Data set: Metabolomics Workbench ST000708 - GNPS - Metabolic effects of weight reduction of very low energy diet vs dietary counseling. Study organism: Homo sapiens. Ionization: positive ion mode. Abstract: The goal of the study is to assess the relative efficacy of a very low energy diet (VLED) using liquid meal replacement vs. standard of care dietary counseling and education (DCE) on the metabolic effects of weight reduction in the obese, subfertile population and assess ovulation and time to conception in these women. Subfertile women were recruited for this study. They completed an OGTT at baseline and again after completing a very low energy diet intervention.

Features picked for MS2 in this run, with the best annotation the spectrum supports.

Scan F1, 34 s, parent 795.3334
strong (>30%): 409.1588 [C31H21O+]
medium (5-30%): 409.1908 437.1850 438.1893 453.1691 795.3348 [C44H52NaO12+ precursor]
weak (<5%): 346.0066 454.1694
The ion is C44H52NaO12+.

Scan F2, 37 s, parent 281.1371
strong (>30%): 107.0863 [C8H11+ (loss of C7H10O5)] 135.0802 [C9H11O+ (loss of C6H10O4)] 281.1372 [C15H21O5+ precursor]
medium (5-30%): 69.0350 85.0287 [C4H5O2+ (loss of C11H16O3)] 91.0547 [C7H7+ (loss of C8H14O5)] 119.0861 [C9H11+ (loss of C6H10O5)] 129.0547 [C6H9O3+ (loss of C9H12O2)] 133.0642 [C9H9O+ (loss of C6H12O4)] 147.0661 [C6H11O4+ (loss of C9H10O)]
The ion is C15H21O5+.

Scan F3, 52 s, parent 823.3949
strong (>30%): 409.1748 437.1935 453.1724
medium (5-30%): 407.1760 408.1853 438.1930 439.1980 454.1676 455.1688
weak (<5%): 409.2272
Not annotated.

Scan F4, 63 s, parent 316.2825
strong (>30%): 281.2471 [C18H33O2+ (loss of H2O + NH3)] 299.2591 [C18H35O3+ (loss of NH3)]
medium (5-30%): 245.2254 [C18H29+ (loss of H9NO3)] 263.2381 [C18H31O+ (loss of 2 H2O + NH3)] 316.2828 [C18H38NO3+ precursor]
weak (<5%): 57.0730 81.0721 147.1164 253.2526 [C17H33O+ (loss of CH5NO2)]
Likely formula C18H34O3 ([M+NH4]+, ion C18H38NO3+). Class: Fatty Acyls.
Candidates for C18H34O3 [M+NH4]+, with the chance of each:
10-Oxooctadecanoic acid, CCCCCCCCC(=O)CCCCCCCCC(=O)O, p=19%
FA 18:1+1O, CCCCCCCCC1OC1CCCCCCCC(=O)O, p=13%
9-Oxooctadecanoic acid, CCCCCCCCCC(=O)CCCCCCCC(=O)O, p=10%
8-oxo-octadecanoic acid, CCCCCCCCCCC(=O)CCCCCCC(=O)O, p=3%
12-Oxooctadecanoic acid, CCCCCCC(=O)CCCCCCCCCCC(=O)O, p=3%
not listed, p=52%

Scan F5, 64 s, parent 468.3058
strong (>30%): 468.3096 [C22H47NO7P+ precursor]
medium (5-30%): 104.1075 [C5H14NO+] 184.0732 [C5H15NO4P+] 450.3013
weak (<5%): 86.0978 124.9995 [C2H6O4P+] 166.0638 285.2446 391.2242
lysophosphatidylcholine; LPC 14:0; C22H46NO7P; [M+H]+. The spectrum gives chain length, not branching or attachment site.

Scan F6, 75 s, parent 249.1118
strong (>30%): 133.0643 [C9H9O+ (loss of C5H8O3)]
medium (5-30%): 105.0700 [C8H9+ (loss of C6H8O4)] 249.1095 [C14H17O4+ precursor]
weak (<5%): 99.0454 143.0810 166.1304
The ion is C14H17O4+.

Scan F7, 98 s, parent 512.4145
strong (>30%): 327.2003 [C14H31O8+ (loss of C12H27N)] 512.4151 [C26H58NO8+ precursor]
medium (5-30%): 89.0607 133.0858 [C6H13O3+] 177.1116 [C8H17O4+] 495.3894 [C26H55O8+ (loss of NH3)]
weak (<5%): 221.1380 283.1740
Likely formula C26H54O8 ([M+NH4]+, ion C26H58NO8+). Class: Organooxygen compounds.
Candidates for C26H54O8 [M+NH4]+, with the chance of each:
Dodecylheptaglycol, CCCCCCCCCCCCOCCOCCOCCOCCOCCOCCOCCO, p=18%
CCCCCCCCCCC(C)OCCOCCOCCOCCOCCOCCOCCO (in silico), p=7%
CCCCCCCC(CCCC)OCCOCCOCCOCCOCCOCCOCCO, p=6%
not listed, p=69%

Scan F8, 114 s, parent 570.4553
strong (>30%): 371.2271 [C16H35O9+ (loss of C13H29N)] 570.4565 [C29H64NO9+ precursor]
medium (5-30%): 133.0856 [C6H13O3+] 177.1110 511.2816 553.4340
weak (<5%): 89.0601 [C4H9O2+] 221.1385 [C10H21O5+] 327.2003 [C14H31O8+] 512.3578
Likely formula C29H60O9 ([M+NH4]+, ion C29H64NO9+). Class: Organooxygen compounds.
Candidates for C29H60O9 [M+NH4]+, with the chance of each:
CCCCCCCCCCCC(C)OCCOCCOCCOCCOCCOCCOCCOCCO, p=23%
CCCCCCCCCCCCCOCCOCCOCCOCCOCCOCCOCCOCCO, p=6%
CCCCCCC(CCCCCC)OCCOCCOCCOCCOCCOCCOCCOCCO (in silico), p=3%
not listed, p=68%

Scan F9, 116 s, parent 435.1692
strong (>30%): 183.0409 229.0024 [C5H11O6P2+] 435.1690 [C19H33O7P2+ precursor]
medium (5-30%): 117.0094 135.0236 147.0228 159.0177 165.0312 [C5H10O4P+] 334.1653 379.1026
Likely formula C19H32O7P2 ([M+H]+, ion C19H33O7P2+).
Candidates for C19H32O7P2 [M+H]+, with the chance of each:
CC(C)(C)c1ccc(OP2OCC(CO)(COP(O)O)CO2)c(C(C)(C)C)c1 (in silico), p=20%
not listed, p=80%

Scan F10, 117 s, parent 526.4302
strong (>30%): 327.2018 [C14H31O8+ (loss of C13H29N)] 526.4302 [C27H60NO8+ precursor]
medium (5-30%): 89.0602 133.0852 177.1120 509.4039 [C27H57O8+ (loss of NH3)]
weak (<5%): 221.1362 239.1483 283.1750 [C12H27O7+]
Likely formula C27H56O8 ([M+NH4]+, ion C27H60NO8+). Class: Organooxygen compounds.

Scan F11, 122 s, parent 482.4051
strong (>30%): 283.1750 [C12H27O7+ (loss of C13H29N)] 482.4040 [C25H56NO7+ precursor]
medium (5-30%): 89.0607 133.0859 177.1118 465.3775 [C25H53O7+ (loss of NH3)]
weak (<5%): 239.1482
Likely formula C25H52O7 ([M+NH4]+, ion C25H56NO7+). Class: Organooxygen compounds.
Candidates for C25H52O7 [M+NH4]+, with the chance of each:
CCCCCCCCCCCCCOCCOCCOCCOCCOCCOCCO, p=22%
CCCCCCCCCCCC(C)OCCOCCOCCOCCOCCOCCO (in silico), p=10%
not listed, p=68%

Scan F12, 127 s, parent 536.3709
strong (>30%): 536.3712 [C27H55NO7P+ precursor]
medium (5-30%): 184.0722 [C9H12O4+•] 518.3600 [C27H53NO6P+ (loss of H2O)]
weak (<5%): 104.1080 [C5H14NO+] 281.0516 353.3035 [C22H41O3+ (loss of C5H14NO4P)] 435.1570 476.2943 501.4015 519.4018
Level 3: LPC 19:1 | C27H54NO7P | [M+H]+.

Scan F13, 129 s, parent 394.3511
strong (>30%): 195.1225 [C8H19O5+ (loss of C13H29N)] 377.3259 [C21H45O5+ (loss of NH3)] 394.3521 [C21H48NO5+ precursor]
medium (5-30%): 89.0606 133.0856 177.1115
weak (<5%): 151.0947
Likely formula C21H44O5 ([M+NH4]+, ion C21H48NO5+). Class: Organooxygen compounds.
Candidates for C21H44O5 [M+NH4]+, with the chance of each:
2-[2-[2-(2-tridecoxyethoxy)ethoxy]ethoxy]ethanol, CCCCCCCCCCCCCOCCOCCOCCOCCO, p=26%
2-[2-[2-[2-(11-methyldodecoxy)ethoxy]ethoxy]ethoxy]ethanol, CC(C)CCCCCCCCCCOCCOCCOCCOCCO, p=3%
not listed, p=71%

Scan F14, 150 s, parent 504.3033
strong (>30%): 461.2644 [C21H43NaO7P+ (loss of C2H5N)] 504.3051 [C23H48NNaO7P+ precursor]
medium (5-30%): 341.3081 443.2565
LPE 18:0, C23H48NO7P, [M+Na]+ (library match).

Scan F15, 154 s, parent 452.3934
strong (>30%): 239.1485 [C10H23O6+] 435.3668 [C24H51O6+ (loss of NH3)] 452.3945 [C24H54NO6+ precursor]
medium (5-30%): 89.0607 133.0861 177.1119
weak (<5%): 195.1203
Likely formula C24H50O6 ([M+NH4]+, ion C24H54NO6+). Class: Organooxygen compounds.
Candidates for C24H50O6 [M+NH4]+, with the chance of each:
CCCCCCCCCCCCCCOCCOCCOCCOCCOCCO, p=43%
CCCCCCCCCCCCC(C)OCCOCCOCCOCCOCCO (in silico), p=5%
not listed, p=52%

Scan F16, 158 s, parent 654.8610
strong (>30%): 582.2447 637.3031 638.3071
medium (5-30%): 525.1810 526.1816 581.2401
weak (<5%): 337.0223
No confident match or formula.

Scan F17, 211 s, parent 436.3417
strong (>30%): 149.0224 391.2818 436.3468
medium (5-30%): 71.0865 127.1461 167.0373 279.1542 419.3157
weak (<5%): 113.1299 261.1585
Unknown.

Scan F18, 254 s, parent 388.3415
strong (>30%): 129.0543 [C6H9O3+] 371.3162 [C22H43O4+ (loss of NH3)]
medium (5-30%): 101.0601 [C5H9O2+] 111.0439 [C6H7O2+] 147.0644 [C6H11O4+] 241.1801 259.1900 [C14H27O4+ (loss of C8H19N)] 388.3445 [C22H46NO4+ precursor]
weak (<5%): 71.0863 83.0491
The ion is C22H46NO4+.

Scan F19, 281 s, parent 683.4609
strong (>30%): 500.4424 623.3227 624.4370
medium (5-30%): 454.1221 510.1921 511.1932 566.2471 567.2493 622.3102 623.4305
Unassigned.

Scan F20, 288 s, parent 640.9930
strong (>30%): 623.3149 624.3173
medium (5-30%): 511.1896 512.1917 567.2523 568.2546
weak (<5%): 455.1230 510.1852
Unassigned.

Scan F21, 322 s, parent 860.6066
strong (>30%): 518.4919 [C34H64NO2+] 842.5968 [C46H84NO12+ (loss of H2O)] 860.5976
medium (5-30%): 262.2518 [C18H32N+] 500.4838 [C34H62NO+] 536.5056 800.5248 802.5383
weak (<5%): 264.2650 775.4957
C46H85NO13, [M+H]+: Hex2Cer 18:2;O2/16:0 or an isomer (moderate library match). Compound class: dihexosylceramide.

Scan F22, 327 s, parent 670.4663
strong (>30%): 653.4399 [C40H61O7+ (loss of NH3)] 670.4675 [C40H64NO7+ precursor]
medium (5-30%): 119.0851 [C9H11+]
weak (<5%): 519.3700
Ion formula probably C40H64NO7+.

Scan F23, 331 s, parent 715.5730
strong (>30%): 184.0728 [C5H15NO4P+] 715.5752 [C40H80N2O6P+ precursor]
Fragments are those of a sphingomyelin. Mass fits SM 35:2;O2, C40H79N2O6P, as [M+H]+.

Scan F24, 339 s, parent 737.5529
strong (>30%): 737.5551 [C40H79N2NaO6P+ precursor]
medium (5-30%): 554.4902 678.4826 [C37H70NNaO6P+ (loss of C3H9N)]
weak (<5%): 184.0759 [C12H10NO+] 554.4557 719.5724 735.2079
Likely formula C40H79N2O6P ([M+Na]+, ion C40H79N2NaO6P+).

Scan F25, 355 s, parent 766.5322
strong (>30%): 766.5369 [C41H78NNaO8P+ precursor]
medium (5-30%): 577.5177 583.4633 707.4626 [C38H69NaO8P+ (loss of C3H9N)]
weak (<5%): 146.9818 184.0731 561.4807 625.5073 708.5472 749.5338
The ion is C41H78NNaO8P+. Class: Glycerophospholipids.

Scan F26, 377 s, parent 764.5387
strong (>30%): 579.5343 [C37H71O4+ (loss of C3H8NO6P)] 764.5389 [C40H79NO10P+ precursor]
medium (5-30%): 623.5031
PS 34:0, C40H78NO10P, [M+H]+; phosphatidylserine by its class-specific fragments.

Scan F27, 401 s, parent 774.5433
strong (>30%): 385.2731 774.5429 [C45H77NO7P+ precursor]
medium (5-30%): 390.2765 [C20H41NO4P+] 633.5224
weak (<5%): 184.0740 [C5H15NO4P+] 292.3002 508.2798 [C27H43NO6P+] 756.5356
The ion is C45H77NO7P+.

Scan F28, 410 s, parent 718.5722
strong (>30%): 718.5717 [C40H81NO7P+ precursor]
medium (5-30%): 184.0736 [C5H15NO4P+] 577.5175 [C37H69O4+ (loss of C3H12NO3P)]
Likely formula C40H80NO7P ([M+H]+, ion C40H81NO7P+).

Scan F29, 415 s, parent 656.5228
strong (>30%): 337.2758 [C24H35N+•] 621.4884 [C41H65O4+ (loss of H2O + NH3)] 639.4961 [C41H67O5+ (loss of NH3)] 656.5295 [C41H70NO5+ precursor]
medium (5-30%): 267.2135 285.2216 [C20H29O+] 335.2566 [C21H35O3+] 359.2601 [C26H33N+•] 361.2756
weak (<5%): 287.2338
Formula only (level 4): ion C41H70NO5+; adduct uncertain.

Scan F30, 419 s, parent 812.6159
strong (>30%): 812.6134 [C46H87NO8P+ precursor]
medium (5-30%): 184.0728 [C5H15NO4P+]
weak (<5%): 86.0977 124.9996 [C2H6O4P+] 184.8563 184.9615 185.1676 524.3697 [C26H55NO7P+] 528.3445 810.0255
Level 3: PC 38:3 | C46H86NO8P | [M+H]+.
